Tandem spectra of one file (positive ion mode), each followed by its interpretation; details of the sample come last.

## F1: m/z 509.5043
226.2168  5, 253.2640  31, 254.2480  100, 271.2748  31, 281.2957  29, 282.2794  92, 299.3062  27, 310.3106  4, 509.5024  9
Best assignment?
Ion C32H65N2O2+, likely [M+H]+ of C32H64N2O2; structure open. Eluted at 741 s.
Possible structures for C32H64N2O2 [M+H]+ (probability): 0.50 N-[2-(tetradecanoylamino)ethyl]hexadecanamide, CCCCCCCCCCCCCCCC(=O)NCCNC(=O)CCCCCCCCCCCCC | 0.50 none of these
Peak assignments: 509.5024 C32H65N2O2+ (precursor) | 310.3106 C20H40NO+ (loss of C12H25NO) | 299.3062 C18H39N2O+ | 282.2794 C18H36NO+ | 281.2957 C18H37N2+ | 271.2748 C16H35N2O+ | 254.2480 C16H32NO+ | 253.2640 C16H33N2+ | 226.2168 C14H28NO+

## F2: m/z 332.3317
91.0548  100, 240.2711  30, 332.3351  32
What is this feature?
[M]+ of C23H42N: Benzyl-dimethyl-tetradecylammonium, CCCCCCCCCCCCCC[N+](C)(C)Cc1ccccc1, or an isomer much like it. Eluted at 737 s.
Possible structures for C23H42N [M]+ (probability): 0.97 Benzyl-dimethyl-tetradecylammonium, CCCCCCCCCCCCCC[N+](C)(C)Cc1ccccc1 | 0.03 none of these
Peak assignments: 332.3351 C23H42N+ (precursor) | 91.0548 C7H7+

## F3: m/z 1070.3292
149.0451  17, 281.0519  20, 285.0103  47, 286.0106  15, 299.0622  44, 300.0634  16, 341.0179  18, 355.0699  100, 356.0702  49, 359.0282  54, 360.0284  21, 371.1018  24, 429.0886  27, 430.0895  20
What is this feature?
Unknown. Eluted at 796 s.

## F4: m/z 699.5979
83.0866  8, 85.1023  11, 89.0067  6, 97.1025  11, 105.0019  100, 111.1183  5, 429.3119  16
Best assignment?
No annotation. Eluted at 773 s.

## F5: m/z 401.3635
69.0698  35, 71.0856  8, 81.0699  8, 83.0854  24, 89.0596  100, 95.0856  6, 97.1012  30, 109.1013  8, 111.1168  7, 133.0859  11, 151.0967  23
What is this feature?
Ion C24H49O4+, likely [M+H]+ of C24H48O4; structure open. Eluted at 732 s.
Possible structures for C24H48O4 [M+H]+ (probability): 0.47 2-[2-[2-[(Z)-octadec-9-enoxy]ethoxy]ethoxy]ethanol, CCCCCCCCC=CCCCCCCCCOCCOCCOCCO | 0.53 none of these
Peak assignments: 151.0967 C6H15O4+ | 111.1168 C8H15+ | 109.1013 C8H13+ | 97.1012 C7H13+ | 95.0856 C7H11+ | 83.0854 C6H11+ | 81.0699 C6H9+ | 71.0856 C5H11+ | 69.0698 C5H9+

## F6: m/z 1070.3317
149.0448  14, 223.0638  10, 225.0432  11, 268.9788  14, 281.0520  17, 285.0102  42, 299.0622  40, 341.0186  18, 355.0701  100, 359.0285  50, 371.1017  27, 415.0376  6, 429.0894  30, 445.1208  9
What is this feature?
No confident match or formula. Eluted at 777 s.

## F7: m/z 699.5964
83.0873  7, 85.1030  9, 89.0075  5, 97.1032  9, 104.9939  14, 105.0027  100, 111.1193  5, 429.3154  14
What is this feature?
Unknown. Eluted at 778 s.

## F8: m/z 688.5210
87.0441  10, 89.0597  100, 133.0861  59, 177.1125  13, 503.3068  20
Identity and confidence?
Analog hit: Polidocanol | CCCCCCCCCCCCOCCOCCOCCOCCOCCOCCOCCOCCOCCO | [M+NH4]+ | delta +88.0524 | +C4H8O2. Formula C34H70O12, [M+NH4]+. The formula is firmer than the structure. Eluted at 766 s.
Peak assignments: 503.3068 C22H47O12+ (loss of C12H27N) | 177.1125 C8H17O4+ | 133.0861 C6H13O3+ | 89.0597 C4H9O2+ | 87.0441 C4H7O2+

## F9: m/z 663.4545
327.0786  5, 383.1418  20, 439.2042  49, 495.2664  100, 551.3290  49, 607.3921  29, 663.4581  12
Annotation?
Tris(2,4-di-tert-butylphenyl)phosphate, C42H63O4P, [M+H]+, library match (level 2). SMILES CC(C)(C)c1ccc(OP(=O)(Oc2ccc(C(C)(C)C)cc2C(C)(C)C)Oc2ccc(C(C)(C)C)cc2C(C)(C)C)c(C(C)(C)C)c1 Stereochemistry is not determined. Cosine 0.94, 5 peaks. Eluted at 788 s.
Peak assignments: 663.4581 C42H64O4P+ (precursor) | 607.3921 C38H56O4P+ (loss of C4H8) | 551.3290 C34H48O4P+ (loss of C8H16) | 495.2664 C30H40O4P+ (loss of C12H24) | 439.2042 C26H32O4P+ | 383.1418 C22H24O4P+

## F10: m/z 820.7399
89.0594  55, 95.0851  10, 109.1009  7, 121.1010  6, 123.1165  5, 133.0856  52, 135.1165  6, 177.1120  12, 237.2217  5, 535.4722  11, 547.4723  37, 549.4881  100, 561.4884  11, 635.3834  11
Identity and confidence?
Level 3: TG 48:2 | C51H94O6 | [M+NH4]+. Eluted at 739 s.
Peak assignments: 561.4884 C36H65O4+ | 549.4881 C35H65O4+ | 547.4723 C35H63O4+ | 535.4722 C34H63O4+ | 237.2217 C16H29O+ | 135.1165 C10H15+ | 123.1165 C9H15+ | 121.1010 C9H13+ | 109.1009 C8H13+ | 95.0851 C7H11+

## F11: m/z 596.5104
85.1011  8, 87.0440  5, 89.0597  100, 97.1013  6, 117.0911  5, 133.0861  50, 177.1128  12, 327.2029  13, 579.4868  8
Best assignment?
Ion C32H70NO8+, likely [M+NH4]+ of C32H66O8; structure open. Likely class: Organooxygen compounds. Eluted at 778 s.
Possible structures for C32H66O8 [M+NH4]+ (probability): 0.51 CCCCCCCCCCCCCCCCCCOCCOCCOCCOCCOCCOCCOCCO | 0.49 none of these
Peak assignments: 117.0911 C6H13O2+ | 97.1013 C7H13+ | 87.0440 C4H7O2+ | 85.1011 C6H13+

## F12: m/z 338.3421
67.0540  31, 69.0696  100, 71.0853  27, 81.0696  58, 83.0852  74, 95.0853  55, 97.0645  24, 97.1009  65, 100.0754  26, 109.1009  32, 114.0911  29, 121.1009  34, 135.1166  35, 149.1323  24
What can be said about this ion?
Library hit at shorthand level: FA 22:1 amide | C22H43NO | [M+H]+. Eluted at 743 s.
Peak assignments: 149.1323 C11H17+ (loss of C11H27NO) | 135.1166 C10H15+ | 121.1009 C9H13+ | 114.0911 C6H12NO+ | 109.1009 C8H13+ | 100.0754 C5H10NO+ | 97.1009 C7H13+ | 97.0645 C6H9O+ | 95.0853 C7H11+ | 83.0852 C6H11+ | 81.0696 C6H9+ | 71.0853 C5H11+ | 69.0696 C5H9+ | 67.0540 C5H7+

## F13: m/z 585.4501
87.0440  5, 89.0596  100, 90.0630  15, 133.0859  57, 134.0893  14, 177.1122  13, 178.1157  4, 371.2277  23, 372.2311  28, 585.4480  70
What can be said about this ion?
Ion C35H62NaO5+, likely [M+Na]+ of C35H62O5; structure open. Another ion of the same compound would help confirm this. Eluted at 727 s.
Peak assignments: 585.4480 C35H62NaO5+ (precursor) | 87.0440 C4H7O2+

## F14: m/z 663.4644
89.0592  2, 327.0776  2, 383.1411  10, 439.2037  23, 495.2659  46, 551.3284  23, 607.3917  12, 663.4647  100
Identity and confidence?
Unassigned. Eluted at 764 s.

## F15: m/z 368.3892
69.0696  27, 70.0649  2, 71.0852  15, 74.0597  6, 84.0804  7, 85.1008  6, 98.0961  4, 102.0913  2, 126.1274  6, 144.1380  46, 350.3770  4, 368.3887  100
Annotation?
Ion C24H50NO+, likely [M+H]+ of C24H49NO; structure open. Eluted at 781 s.
Peak assignments: 368.3887 C24H50NO+ (precursor) | 350.3770 C24H48N+ (loss of H2O) | 144.1380 C8H18NO+ | 126.1274 C8H16N+ | 102.0913 C5H12NO+ | 98.0961 C6H12N+ | 85.1008 C6H13+ | 84.0804 C5H10N+ | 74.0597 C3H8NO+ | 71.0852 C5H11+ | 70.0649 C4H8N+ | 69.0696 C5H9+

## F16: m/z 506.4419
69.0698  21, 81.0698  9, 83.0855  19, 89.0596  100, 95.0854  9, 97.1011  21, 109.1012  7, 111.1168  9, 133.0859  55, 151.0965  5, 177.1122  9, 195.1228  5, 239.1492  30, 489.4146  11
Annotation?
Ion C28H60NO6+, likely [M+NH4]+ of C28H56O6; structure open. Eluted at 730 s.
Possible structures for C28H56O6 [M+NH4]+ (probability): 0.49 CCCCCCCCC=CCCCCCCCCOCCOCCOCCOCCOCCO | 0.51 none of these
Peak assignments: 489.4146 C28H57O6+ (loss of NH3) | 239.1492 C10H23O6+ | 195.1228 C8H19O5+ | 151.0965 C6H15O4+ | 111.1168 C8H15+ | 109.1012 C8H13+ | 97.1011 C7H13+ | 95.0854 C7H11+ | 83.0855 C6H11+ | 81.0698 C6H9+ | 69.0698 C5H9+

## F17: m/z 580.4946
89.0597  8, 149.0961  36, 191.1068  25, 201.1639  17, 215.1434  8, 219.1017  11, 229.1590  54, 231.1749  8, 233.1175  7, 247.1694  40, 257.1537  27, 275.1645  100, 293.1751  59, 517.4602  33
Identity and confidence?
Ion C35H66NO5+, likely [M+NH4]+ of C35H62O5; structure open. Eluted at 727 s.
Peak assignments: 517.4602 C34H61O3+ (loss of CH5NO2) | 293.1751 C17H25O4+ | 275.1645 C17H23O3+ | 257.1537 C17H21O2+ | 247.1694 C16H23O2+ | 233.1175 C14H17O3+ | 231.1749 C16H23O+ | 229.1590 C16H21O+ | 219.1017 C13H15O3+ | 215.1434 C15H19O+ | 201.1639 C15H21+ | 191.1068 C12H15O2+ | 149.0961 C10H13O+

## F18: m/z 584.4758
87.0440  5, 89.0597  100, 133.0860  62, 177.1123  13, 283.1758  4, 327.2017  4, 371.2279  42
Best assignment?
Ion C30H66NO9+, likely [M+NH4]+ of C30H62O9; structure open. Eluted at 798 s.
Possible structures for C30H62O9 [M+NH4]+ (probability): 0.56 CCCCCCCCCCCCCCOCCOCCOCCOCCOCCOCCOCCOCCO | 0.44 none of these
Peak assignments: 371.2279 C16H35O9+ | 327.2017 C14H31O8+ | 283.1758 C12H27O7+ | 177.1123 C8H17O4+ | 133.0860 C6H13O3+ | 89.0597 C4H9O2+ | 87.0440 C4H7O2+

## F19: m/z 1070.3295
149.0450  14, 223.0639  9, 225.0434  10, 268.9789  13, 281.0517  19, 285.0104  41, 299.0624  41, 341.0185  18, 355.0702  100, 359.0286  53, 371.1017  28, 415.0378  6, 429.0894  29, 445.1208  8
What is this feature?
No annotation. Eluted at 766 s.

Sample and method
Species: Burkholderia
MS platform: Orbitrap ID-X
Study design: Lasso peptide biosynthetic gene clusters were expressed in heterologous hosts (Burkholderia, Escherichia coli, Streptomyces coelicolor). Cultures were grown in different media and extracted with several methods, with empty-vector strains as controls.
Extract: butanol
Medium: 2S4G
Method: Orbitrap ID-X LC-MS/MS
Project: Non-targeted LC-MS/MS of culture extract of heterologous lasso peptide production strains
